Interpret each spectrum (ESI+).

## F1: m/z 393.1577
393.161:1.00 [C20H25O8+ precursor]  315.126:0.81 [C18H19O5+]  375.147:0.74 [C20H23O7+]  227.109:0.70 [C15H15O2+]  269.120:0.69 [C17H17O3+]  287.131:0.69 [C17H19O4+]  241.125:0.66 [C16H17O2+]  157.103:0.58 [C12H13+]  255.141:0.58 [C17H19O2+]  375.185:0.57  329.142:0.57 [C19H21O5+]  333.138:0.56 [C18H21O6+]  109.067:0.56 [C7H9O+]  347.153:0.55 [C19H23O6+]  255.104:0.54 [C16H15O3+]  173.098:0.53 [C12H13O+]  215.109:0.53 [C14H15O2+]  145.103:0.53  185.098:0.53 [C13H13O+]  135.082:0.52  245.120:0.52 [C15H17O3+]  107.087:0.52 [C8H11+]  171.119:0.52 [C13H15+]  199.114:0.52 [C14H15O+]  119.087:0.51 [C9H11+]  315.162:0.51 [C19H23O4+]  213.094:0.51 [C14H13O2+]  269.156:0.50 [C18H21O2+]  301.147:0.50 [C18H21O4+]  93.071:0.50 [C7H9+]  83.051:0.49 [C5H7O+]  273.116:0.49 [C16H17O4+]  229.125:0.48 [C15H17O2+]  211.115:0.48 [C15H15O+]  297.151:0.48 [C19H21O3+]  297.115:0.47 [C18H17O4+]
Call: The ion is C20H25O8+. Elutes at 6.5 min.

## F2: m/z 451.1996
109.066:1.00 [C7H9O+]  83.051:0.86 [C5H7O+]  123.082:0.85  119.087:0.78 [C9H11+]  107.087:0.78 [C8H11+]  81.071:0.78 [C6H9+]  93.071:0.78 [C7H9+]  95.051:0.77 [C6H7O+]  135.082:0.76  161.098:0.69 [C11H13O+]  215.109:0.69 [C14H15O2+]  105.071:0.69 [C8H9+]  355.157:0.68 [C21H23O5+]  373.173:0.68  133.103:0.65  163.077:0.65 [C10H11O2+]  253.126:0.65 [C17H17O2+]  95.087:0.64 [C7H11+]  327.163:0.62 [C20H23O4+]  239.110:0.62 [C16H15O2+]  173.098:0.62 [C12H13O+]  125.061:0.62 [C7H9O2+]  145.103:0.61  147.082:0.61 [C10H11O+]  189.093:0.61 [C12H13O2+]  433.200:0.61  69.035:0.60 [C4H5O+]  121.067:0.60 [C8H9O+]  313.147:0.60 [C19H21O4+]  299.131:0.59 [C18H19O4+]  175.077:0.59 [C11H11O2+]  267.143:0.58  121.103:0.57  285.116:0.57 [C17H17O4+]  149.061:0.57 [C9H9O2+]  157.103:0.57 [C12H13+]
Call: The ion is C23H31O9+. Elutes at 6.5 min.

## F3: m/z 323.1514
323.154:1.00 [C17H23O6+ precursor]  305.142:0.69 [C17H21O5+]  217.125:0.68 [C14H17O2+]  245.120:0.67 [C15H17O3+]  203.109:0.66 [C13H15O2+]  259.136:0.62 [C16H19O3+]  277.146:0.60 [C16H21O4+]  189.093:0.53 [C12H13O2+]  157.103:0.48 [C12H13+]  119.087:0.47 [C9H11+]  231.140:0.46 [C15H19O2+]  263.131:0.45 [C15H19O4+]  199.114:0.44 [C14H15O+]  231.104:0.42 [C14H15O3+]  83.051:0.42 [C5H7O+]  135.082:0.41  133.103:0.40  185.098:0.39 [C13H13O+]  175.113:0.39 [C12H15O+]  217.088:0.39 [C13H13O3+]  287.131:0.39 [C17H19O4+]  292.122:0.38  145.103:0.38  107.087:0.38 [C8H11+]  161.098:0.38 [C11H13O+]  159.082:0.38 [C11H11O+]  173.098:0.37 [C12H13O+]  171.118:0.37 [C13H15+]  203.072:0.36 [C12H11O3+]  159.119:0.36 [C12H15+]  189.129:0.36 [C13H17O+]  123.082:0.35  175.077:0.34 [C11H11O2+]  59.051:0.34 [C3H7O+]  109.066:0.34 [C7H9O+]  147.082:0.33 [C10H11O+]
Call: Ion C17H23O6+, likely [M+H]+ of C17H22O6; structure open. Elutes at 6.6 min.

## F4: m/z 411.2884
411.290:1.00 [C22H39N2O5+ precursor]  393.279:0.40 [C22H37N2O4+]  375.268:0.07 [C22H35N2O3+]  394.282:0.06  98.098:0.05 [C6H12N+]  115.041:0.05 [C5H7O3+]  244.209:0.04 [C17H26N+]  201.113:0.04 [C10H17O4+]  377.163:0.03  333.137:0.03  107.087:0.03 [C8H11+]  315.126:0.03  93.071:0.03 [C7H9+]  262.219:0.03 [C17H28NO+]  231.104:0.03  215.109:0.03 [C14H15O2+]  273.115:0.03  109.066:0.03 [C7H9O+]  317.141:0.02  95.051:0.02 [C6H7O+]  145.103:0.02  229.125:0.02  227.109:0.02  287.131:0.02  83.051:0.02 [C5H7O+]  133.103:0.02  135.082:0.02  245.120:0.02  213.094:0.02 [C14H13O2+]  152.145:0.02 [C10H18N+]  393.159:0.02  201.093:0.02 [C13H13O2+]  259.135:0.02  319.121:0.02  171.118:0.02 [C13H15+]  203.109:0.02 [C13H15O2+]
Call: Best ion formula, uncertain: C22H39N2O5+. Elutes at 6.6 min.

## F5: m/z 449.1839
449.184:1.00 [C23H29O9+ precursor]  109.066:0.99 [C7H9O+]  123.082:0.78  105.071:0.78 [C8H9+]  107.087:0.78 [C8H11+]  95.051:0.77 [C6H7O+]  173.131:0.76  83.051:0.75 [C5H7O+]  371.153:0.75 [C21H23O6+]  163.077:0.74 [C10H11O2+]  121.066:0.74 [C8H9O+]  133.103:0.72  135.082:0.72  325.146:0.71 [C20H21O4+]  145.103:0.71  119.087:0.71 [C9H11+]  81.072:0.69 [C6H9+]  241.125:0.67 [C16H17O2+]  95.087:0.66 [C7H11+]  151.077:0.65 [C9H11O2+]  227.110:0.65 [C15H15O2+]  431.170:0.63  417.164:0.63  147.082:0.63 [C10H11O+]  201.093:0.63 [C13H13O2+]  215.109:0.62 [C14H15O2+]  99.046:0.62 [C5H7O2+]  173.098:0.62 [C12H13O+]  269.120:0.61 [C17H17O3+]  161.098:0.60 [C11H13O+]  143.119:0.60  353.141:0.59 [C21H21O5+]  111.046:0.59 [C6H7O2+]  255.141:0.59 [C17H19O2+]  141.057:0.58 [C7H9O3+]  157.103:0.57 [C12H13+]
Call: Ion C23H29O9+, likely [M+H]+ of C23H28O9; structure open. Elutes at 6.6 min.

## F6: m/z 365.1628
287.132:1.00 [C17H19O4+]  347.154:0.97 [C19H23O6+]  301.148:0.83 [C18H21O4+]  319.159:0.77 [C18H23O5+]  365.163:0.76 [C19H25O7+ precursor]  241.125:0.72 [C16H17O2+]  259.137:0.72 [C16H19O3+]  227.109:0.71 [C15H15O2+]  305.143:0.69  199.114:0.66 [C14H15O+]  329.143:0.63 [C19H21O5+]  157.103:0.62 [C12H13+]  245.120:0.60 [C15H17O3+]  171.119:0.58 [C13H15+]  231.104:0.58 [C14H15O3+]  203.109:0.57 [C13H15O2+]  333.140:0.56  269.121:0.56 [C17H17O3+]  213.129:0.55 [C15H17O+]  119.087:0.55 [C9H11+]  213.094:0.54 [C14H13O2+]  217.125:0.54 [C14H17O2+]  215.109:0.52 [C14H15O2+]  109.066:0.52 [C7H9O+]  273.117:0.51 [C16H17O4+]  159.082:0.51 [C11H11O+]  173.098:0.51 [C12H13O+]  159.119:0.50 [C12H15+]  185.098:0.50 [C13H13O+]  187.114:0.49 [C13H15O+]  189.093:0.48 [C12H13O2+]  217.088:0.48 [C13H13O3+]  231.140:0.48 [C15H19O2+]  93.071:0.47 [C7H9+]  334.133:0.46  107.087:0.46 [C8H11+]
Call: Ion C19H25O7+, likely [M+H]+ of C19H24O7; structure open. Elutes at 6.6 min.

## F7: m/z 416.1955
155.072:1.00 [C8H11O3+]  245.103:0.64  137.061:0.47 [C8H9O2+]  111.046:0.42 [C6H7O2+]  381.159:0.38 [C19H25O8+]  81.071:0.34 [C6H9+]  109.066:0.33 [C7H9O+]  399.172:0.33  167.072:0.31 [C9H11O3+]  321.137:0.31 [C17H21O6+]  349.132:0.30 [C18H21O7+]  195.067:0.27 [C10H11O4+]  93.071:0.27 [C7H9+]  83.051:0.27 [C5H7O+]  367.143:0.27 [C18H23O8+]  119.087:0.25 [C9H11+]  215.109:0.24 [C14H15O2+]  95.051:0.24 [C6H7O+]  173.098:0.24 [C12H13O+]  95.087:0.24 [C7H11+]  159.082:0.23 [C11H11O+]  189.093:0.23 [C12H13O2+]  107.087:0.23 [C8H11+]  303.126:0.22 [C17H19O5+]  175.078:0.22 [C11H11O2+]  123.082:0.22  125.061:0.22 [C7H9O2+]  99.046:0.21 [C5H7O2+]  149.061:0.21 [C9H9O2+]  127.077:0.21 [C7H11O2+]  161.098:0.21 [C11H13O+]  353.166:0.21  201.093:0.21 [C13H13O2+]  177.093:0.20 [C11H13O2+]  363.146:0.20 [C19H23O7+]  261.115:0.20
Call: Ion C19H30NO9+, likely [M+NH4]+ of C19H26O9; structure open. Elutes at 6.6 min.

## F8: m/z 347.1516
347.154:1.00 [C19H23O6+ precursor]  301.147:0.65 [C18H21O4+]  241.125:0.64 [C16H17O2+]  329.142:0.57 [C19H21O5+]  287.132:0.57 [C17H19O4+]  329.179:0.54  227.109:0.50 [C15H15O2+]  171.118:0.49 [C13H15+]  157.103:0.49 [C12H13+]  107.087:0.47 [C8H11+]  255.142:0.44  283.136:0.42 [C18H19O3+]  159.119:0.42 [C12H15+]  199.114:0.41 [C14H15O+]  81.071:0.40 [C6H9+]  185.098:0.39 [C13H13O+]  145.103:0.39  93.071:0.38 [C7H9+]  95.087:0.37 [C7H11+]  173.098:0.37 [C12H13O+]  213.130:0.37 [C15H17O+]  119.087:0.36 [C9H11+]  301.183:0.36  83.051:0.36 [C5H7O+]  159.082:0.36 [C11H11O+]  183.119:0.35 [C14H15+]  105.071:0.34 [C8H9+]  269.122:0.34  109.066:0.33 [C7H9O+]  109.103:0.33 [C8H13+]  201.093:0.32 [C13H13O2+]  147.082:0.32 [C10H11O+]  99.046:0.31 [C5H7O2+]  123.082:0.31  187.114:0.31 [C13H15O+]  213.094:0.31 [C14H13O2+]
Call: The ion is C19H23O6+. Elutes at 6.7 min.

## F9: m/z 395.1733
317.142:1.00 [C18H21O5+]  271.136:0.90 [C17H19O3+]  377.163:0.87 [C20H25O7+]  331.157:0.80 [C19H23O5+]  299.131:0.80 [C18H19O4+]  229.125:0.79 [C15H17O2+]  395.173:0.78 [C20H27O8+ precursor]  215.109:0.74 [C14H15O2+]  257.120:0.74 [C16H17O3+]  243.140:0.72 [C16H19O2+]  173.098:0.70 [C12H13O+]  345.137:0.68 [C19H21O6+]  359.152:0.66 [C20H23O6+]  243.104:0.66 [C15H15O3+]  109.066:0.65 [C7H9O+]  107.087:0.62 [C8H11+]  119.087:0.61 [C9H11+]  289.146:0.59 [C17H21O4+]  135.082:0.58  201.094:0.57 [C13H13O2+]  197.098:0.57 [C14H13O+]  229.089:0.57 [C14H13O3+]  285.115:0.56 [C17H17O4+]  203.109:0.55 [C13H15O2+]  363.151:0.55  83.051:0.55 [C5H7O+]  95.087:0.55 [C7H11+]  161.098:0.54 [C11H13O+]  187.113:0.54 [C13H15O+]  303.127:0.52 [C17H19O5+]  285.151:0.51 [C18H21O3+]  163.077:0.50 [C10H11O2+]  171.119:0.50 [C13H15+]  239.110:0.50  145.103:0.50  157.103:0.50 [C12H13+]
Call: Ion C20H27O8+, likely [M+H]+ of C20H26O8; structure open. Elutes at 6.7 min.

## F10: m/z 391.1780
391.181:1.00 [C21H27O7+ precursor]  373.169:0.87 [C21H25O6+]  149.025:0.82 [C8H5O3+]  313.147:0.78 [C19H21O4+]  327.162:0.62 [C20H23O4+]  285.152:0.62 [C18H21O3+]  345.173:0.58 [C20H25O5+]  225.131:0.58 [C16H17O+]  331.158:0.54 [C19H23O5+]  253.127:0.53  95.051:0.53 [C6H7O+]  157.103:0.53 [C12H13+]  173.098:0.52 [C12H13O+]  215.109:0.51 [C14H15O2+]  159.082:0.51 [C11H11O+]  109.066:0.51 [C7H9O+]  229.125:0.51 [C15H17O2+]  83.051:0.50 [C5H7O+]  271.136:0.49 [C17H19O3+]  239.111:0.48  107.087:0.48 [C8H11+]  93.071:0.47 [C7H9+]  211.115:0.47 [C15H15O+]  81.072:0.47 [C6H9+]  135.082:0.47  189.093:0.46 [C12H13O2+]  123.082:0.46  299.131:0.46 [C18H19O4+]  161.098:0.45 [C11H13O+]  119.087:0.44 [C9H11+]  243.140:0.44 [C16H19O2+]  95.087:0.44 [C7H11+]  143.087:0.43 [C11H11+]  285.116:0.42 [C17H17O4+]  121.066:0.42 [C8H9O+]  171.118:0.42 [C13H15+]
Call: Ion C21H27O7+, likely [M+H]+ of C21H26O7; structure open. Elutes at 6.7 min.

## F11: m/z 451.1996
83.051:1.00 [C5H7O+]  93.071:0.94 [C7H9+]  109.066:0.88 [C7H9O+]  119.087:0.88 [C9H11+]  107.087:0.86 [C8H11+]  95.087:0.84 [C7H11+]  123.082:0.84  135.082:0.84  285.116:0.81 [C17H17O4+]  433.197:0.80  161.098:0.78 [C11H13O+]  299.132:0.76 [C18H19O4+]  313.147:0.76 [C19H21O4+]  327.163:0.76 [C20H23O4+]  95.051:0.76 [C6H7O+]  215.109:0.75 [C14H15O2+]  201.093:0.71 [C13H13O2+]  157.103:0.69 [C12H13+]  121.066:0.69 [C8H9O+]  145.103:0.69  267.142:0.68 [C18H19O2+]  149.098:0.67 [C10H13O+]  189.093:0.67 [C12H13O2+]  253.127:0.67  239.111:0.67  373.171:0.66  373.128:0.66  173.098:0.66 [C12H13O+]  153.057:0.65 [C8H9O3+]  225.131:0.65 [C16H17O+]  159.082:0.65 [C11H11O+]  241.126:0.65 [C16H17O2+]  133.103:0.63  105.071:0.63 [C8H9+]  163.077:0.63 [C10H11O2+]  125.061:0.63 [C7H9O2+]
Call: The ion is C23H31O9+. Elutes at 6.7 min.

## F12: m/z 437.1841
359.153:1.00 [C20H23O6+]  299.131:0.86 [C18H19O4+]  419.173:0.86 [C22H27O8+]  341.142:0.85 [C20H21O5+]  109.066:0.83 [C7H9O+]  119.087:0.81 [C9H11+]  313.147:0.78 [C19H21O4+]  93.071:0.77 [C7H9+]  123.082:0.74  215.108:0.73 [C14H15O2+]  253.126:0.69 [C17H17O2+]  173.098:0.68 [C12H13O+]  239.110:0.67 [C16H15O2+]  327.126:0.66 [C19H19O5+]  83.051:0.65 [C5H7O+]  373.169:0.65 [C21H25O6+]  95.051:0.64 [C6H7O+]  159.082:0.63 [C11H11O+]  281.120:0.63  107.087:0.62 [C8H11+]  257.120:0.62 [C16H17O3+]  163.077:0.62 [C10H11O2+]  121.067:0.61 [C8H9O+]  185.098:0.61 [C13H13O+]  285.115:0.61 [C17H17O4+]  81.072:0.60 [C6H9+]  105.072:0.60 [C8H9+]  133.103:0.60  271.136:0.60 [C17H19O3+]  189.093:0.60 [C12H13O2+]  243.104:0.60 [C15H15O3+]  161.098:0.60 [C11H13O+]  211.114:0.59 [C15H15O+]  135.082:0.59  157.103:0.59 [C12H13+]  111.046:0.58 [C6H7O2+]
Call: Ion C22H29O9+, likely [M+H]+ of C22H28O9; structure open. Elutes at 6.8 min.

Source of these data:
Listed for the study as a whole: Synechococcus, environmental samples
Mass spectrometer: Q Exactive
Method: Pos mode, MS2
Material: marine DOM
Dataset: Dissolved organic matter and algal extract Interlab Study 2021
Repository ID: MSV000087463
